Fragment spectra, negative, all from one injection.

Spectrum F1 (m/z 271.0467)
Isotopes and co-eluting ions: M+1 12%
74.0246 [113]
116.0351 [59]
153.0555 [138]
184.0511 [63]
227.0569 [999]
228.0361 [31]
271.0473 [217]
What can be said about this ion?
C12H7N4O4-; most likely C12H8N4O4 as [M-H]-. No structure assigned. Retention time: 3.4 min. CE 30.
Assigned peaks: 184.0511 C10H6N3O-; 227.0569 C11H7N4O2-; 271.0473 C12H7N4O4- (precursor)

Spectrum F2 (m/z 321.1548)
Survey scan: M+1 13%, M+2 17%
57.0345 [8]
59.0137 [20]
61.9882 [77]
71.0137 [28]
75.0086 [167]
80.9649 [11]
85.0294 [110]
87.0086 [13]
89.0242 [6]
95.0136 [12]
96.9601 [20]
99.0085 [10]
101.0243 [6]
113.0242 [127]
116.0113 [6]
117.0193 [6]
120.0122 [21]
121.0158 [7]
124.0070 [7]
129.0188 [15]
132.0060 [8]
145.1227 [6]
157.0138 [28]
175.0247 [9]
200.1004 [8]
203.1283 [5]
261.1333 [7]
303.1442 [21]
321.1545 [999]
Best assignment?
The ion is C14H25O8-. Retention time: 3.5 min. CE 30.
Assigned peaks: 57.0345 C3H5O-; 59.0137 C2H3O2-; 71.0137 C3H3O2-; 75.0086 C2H3O3-; 85.0294 C4H5O2-; 87.0086 C3H3O3-; 95.0136 C5H3O2-; 99.0085 C4H3O3-; 113.0242 C5H5O3-; 129.0188 C5H5O4-; 157.0138 C6H5O5-; 175.0247 C6H7O6-; 261.1333 C12H21O6-; 303.1442 C14H23O7-; 321.1545 C14H25O8- (precursor)

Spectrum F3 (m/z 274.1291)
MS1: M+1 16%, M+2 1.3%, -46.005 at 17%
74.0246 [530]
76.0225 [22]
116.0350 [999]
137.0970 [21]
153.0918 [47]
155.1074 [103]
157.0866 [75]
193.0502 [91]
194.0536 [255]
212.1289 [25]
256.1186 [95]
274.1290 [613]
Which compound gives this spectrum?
The ion is C12H20NO6-. Likely class: Carboxylic acids and derivatives. Retention time: 3.5 min. CE 30.
Assigned peaks: 74.0246 C2H4NO2-; 116.0350 C4H6NO3-; 153.0918 C9H13O2-; 155.1074 C9H15O2-; 157.0866 C8H13O3-; 193.0502 C10H9O4-; 256.1186 C12H18NO5-; 274.1290 C12H20NO6- (precursor)

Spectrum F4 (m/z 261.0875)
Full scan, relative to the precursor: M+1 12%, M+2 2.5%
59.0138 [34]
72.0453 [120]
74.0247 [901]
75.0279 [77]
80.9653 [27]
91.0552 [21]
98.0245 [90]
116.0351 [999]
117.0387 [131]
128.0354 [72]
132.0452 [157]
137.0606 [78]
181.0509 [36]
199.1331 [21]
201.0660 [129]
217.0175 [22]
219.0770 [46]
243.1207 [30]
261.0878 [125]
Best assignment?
The ion is C13H13N2O4-. Retention time: 3.5 min. CE 30.
Assigned peaks: 72.0453 C3H6NO-; 74.0247 C2H4NO2-; 98.0245 C4H4NO2-; 116.0351 C4H6NO3-; 128.0354 C5H6NO3-; 132.0452 C8H6NO-; 137.0606 C8H9O2-; 201.0660 C11H9N2O2-; 219.0770 C11H11N2O3-; 261.0878 C13H13N2O4- (precursor)

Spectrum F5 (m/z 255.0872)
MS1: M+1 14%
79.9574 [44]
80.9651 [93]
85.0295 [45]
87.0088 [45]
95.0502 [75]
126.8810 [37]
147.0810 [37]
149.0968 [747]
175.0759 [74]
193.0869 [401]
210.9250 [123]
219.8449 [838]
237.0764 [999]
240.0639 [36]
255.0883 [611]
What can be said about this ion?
C12H15O6-; most likely C12H16O6 as [M-H]-. No structure assigned. Retention time: 3.4 min. CE 30.
Assigned peaks: 85.0295 C4H5O2-; 87.0088 C3H3O3-; 95.0502 C6H7O-; 149.0968 C10H13O-; 175.0759 C11H11O2-; 193.0869 C11H13O3-; 237.0764 C12H13O5-; 255.0883 C12H15O6- (precursor)

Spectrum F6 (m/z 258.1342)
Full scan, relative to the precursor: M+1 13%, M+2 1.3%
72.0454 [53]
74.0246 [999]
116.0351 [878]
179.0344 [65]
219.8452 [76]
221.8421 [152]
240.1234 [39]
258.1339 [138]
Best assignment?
C12H20NO5-; most likely C12H21NO5 as [M-H]-. No structure assigned. Likely class: Carboxylic acids and derivatives. Retention time: 3.5 min. CE 30.
Assigned peaks: 72.0454 C3H6NO-; 74.0246 C2H4NO2-; 116.0351 C4H6NO3-; 258.1339 C12H20NO5- (precursor)

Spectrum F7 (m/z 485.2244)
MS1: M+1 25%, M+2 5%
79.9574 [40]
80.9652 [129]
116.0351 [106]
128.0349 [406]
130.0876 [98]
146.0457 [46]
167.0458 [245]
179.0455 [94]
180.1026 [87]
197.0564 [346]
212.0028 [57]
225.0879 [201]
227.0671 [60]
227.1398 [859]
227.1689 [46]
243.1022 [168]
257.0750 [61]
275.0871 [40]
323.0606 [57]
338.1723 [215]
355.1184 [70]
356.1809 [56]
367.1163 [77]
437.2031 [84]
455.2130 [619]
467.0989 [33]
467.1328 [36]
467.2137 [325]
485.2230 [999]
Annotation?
C21H33N4O9-; most likely C21H34N4O9 as [M-H]-. No structure assigned. Retention time: 3.5 min. CE 30.
Assigned peaks: 116.0351 C4H6NO3-; 128.0349 C5H6NO3-; 130.0876 C6H12NO2-; 146.0457 C5H8NO4-; 167.0458 C7H7N2O3-; 179.0455 C8H7N2O3-; 180.1026 C10H14NO2-; 197.0564 C8H9N2O4-; 225.0879 C10H13N2O4-; 227.0671 C9H11N2O5-; 227.1398 C11H19N2O3-; 243.1022 C15H15O3-; 275.0871 C10H15N2O7-; 338.1723 C16H24N3O5-; 356.1809 C16H26N3O6-; 437.2031 C20H29N4O7-; 455.2130 C20H31N4O8-; 467.2137 C21H31N4O8-; 485.2230 C21H33N4O9- (precursor)

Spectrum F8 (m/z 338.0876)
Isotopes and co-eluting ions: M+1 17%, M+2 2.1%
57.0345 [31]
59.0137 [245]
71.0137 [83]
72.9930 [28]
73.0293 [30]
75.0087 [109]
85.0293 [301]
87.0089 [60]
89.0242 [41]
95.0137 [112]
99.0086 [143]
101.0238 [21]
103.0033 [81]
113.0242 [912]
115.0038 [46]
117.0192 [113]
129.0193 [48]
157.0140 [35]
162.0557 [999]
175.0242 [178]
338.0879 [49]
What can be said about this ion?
C15H16NO8-; most likely C15H17NO8 as [M-H]-. No structure assigned. Likely class: Organooxygen compounds. Retention time: 3.5 min. CE 30.
Assigned peaks: 59.0137 C2H3O2-; 71.0137 C3H3O2-; 75.0087 C2H3O3-; 85.0293 C4H5O2-; 87.0089 C3H3O3-; 89.0242 C3H5O3-; 95.0137 C5H3O2-; 99.0086 C4H3O3-; 103.0033 C3H3O4-; 113.0242 C5H5O3-; 115.0038 C4H3O4-; 117.0192 C4H5O4-; 129.0193 C5H5O4-; 162.0557 C9H8NO2-; 175.0242 C6H7O6-; 338.0879 C15H16NO8- (precursor)

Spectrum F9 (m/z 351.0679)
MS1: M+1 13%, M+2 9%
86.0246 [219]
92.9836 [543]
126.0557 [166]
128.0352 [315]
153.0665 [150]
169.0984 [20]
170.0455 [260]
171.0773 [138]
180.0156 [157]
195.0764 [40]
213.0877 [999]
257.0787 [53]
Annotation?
C12H19N2O6S2-; most likely C12H20N2O6S2 as [M-H]-. No structure assigned. Likely class: Carboxylic acids and derivatives. Retention time: 3.4 min. CE 30.
Assigned peaks: 86.0246 C3H4NO2-; 126.0557 C6H8NO2-; 128.0352 C5H6NO3-; 153.0665 C7H9N2O2-; 170.0455 C7H8NO4-; 171.0773 C7H11N2O3-; 180.0156 C5H10NO2S2-; 213.0877 C9H13N2O4-

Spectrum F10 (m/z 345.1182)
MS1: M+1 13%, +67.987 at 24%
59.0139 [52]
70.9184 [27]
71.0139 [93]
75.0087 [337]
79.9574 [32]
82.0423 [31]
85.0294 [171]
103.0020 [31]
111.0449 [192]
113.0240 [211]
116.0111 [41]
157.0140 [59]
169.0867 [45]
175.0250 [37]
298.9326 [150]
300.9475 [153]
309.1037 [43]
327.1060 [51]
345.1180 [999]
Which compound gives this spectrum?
C15H21O9-; most likely C15H22O9 as [M-H]-. No structure assigned. Retention time: 3.4 min. CE 30.
Assigned peaks: 59.0139 C2H3O2-; 71.0139 C3H3O2-; 75.0087 C2H3O3-; 85.0294 C4H5O2-; 111.0449 C6H7O2-; 113.0240 C5H5O3-; 157.0140 C6H5O5-; 169.0867 C9H13O3-; 175.0250 C6H7O6-; 345.1180 C15H21O9- (precursor)

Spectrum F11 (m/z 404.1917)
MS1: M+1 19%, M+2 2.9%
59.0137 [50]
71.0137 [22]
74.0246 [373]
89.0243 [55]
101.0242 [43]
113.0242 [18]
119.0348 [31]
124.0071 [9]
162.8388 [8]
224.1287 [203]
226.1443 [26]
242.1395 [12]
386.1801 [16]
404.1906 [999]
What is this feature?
The ion is C18H30NO9-. Retention time: 3.5 min. CE 30.
Assigned peaks: 59.0137 C2H3O2-; 71.0137 C3H3O2-; 74.0246 C2H4NO2-; 89.0243 C3H5O3-; 101.0242 C4H5O3-; 113.0242 C5H5O3-; 119.0348 C4H7O4-; 224.1287 C12H18NO3-; 226.1443 C12H20NO3-; 404.1906 C18H30NO9- (precursor)

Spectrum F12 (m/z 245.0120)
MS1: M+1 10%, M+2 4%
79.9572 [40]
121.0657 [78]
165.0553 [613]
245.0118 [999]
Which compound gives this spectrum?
C9H9O6S-; most likely C9H10O6S as [M-H]-. No structure assigned. Retention time: 3.4 min. CE 30.
Candidates for C9H10O6S [M-H]-, with the chance of each: 13% 2-[4-(sulfooxy)phenyl]propanoic acid, CC(C(=O)O)c1ccc(OS(=O)(=O)O)cc1; 12% 3-[4-(sulfooxy)phenyl]propanoic acid, O=C(O)CCc1ccc(OS(=O)(=O)O)cc1; 11% 3-(3-Hydroxyphenyl)propionic acid sulfate, O=C(O)CCc1cccc(OS(=O)(=O)O)c1; 64% none of these
Assigned peaks: 121.0657 C8H9O-; 165.0553 C9H9O3-; 245.0118 C9H9O6S- (precursor)

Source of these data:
Organism or sample type: Mus musculus
Instrument: Thermo Orbitrap Exploris 120
Preparation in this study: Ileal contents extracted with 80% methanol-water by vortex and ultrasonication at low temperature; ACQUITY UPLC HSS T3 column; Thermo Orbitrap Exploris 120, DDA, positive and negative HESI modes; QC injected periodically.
Extract: 80% methanol-water
Time: 8 weeks
Dose: 0 mg/kg
Treatment: saline control (gavage)
Material: ileal contents
Strain: C57BL/6J
Title: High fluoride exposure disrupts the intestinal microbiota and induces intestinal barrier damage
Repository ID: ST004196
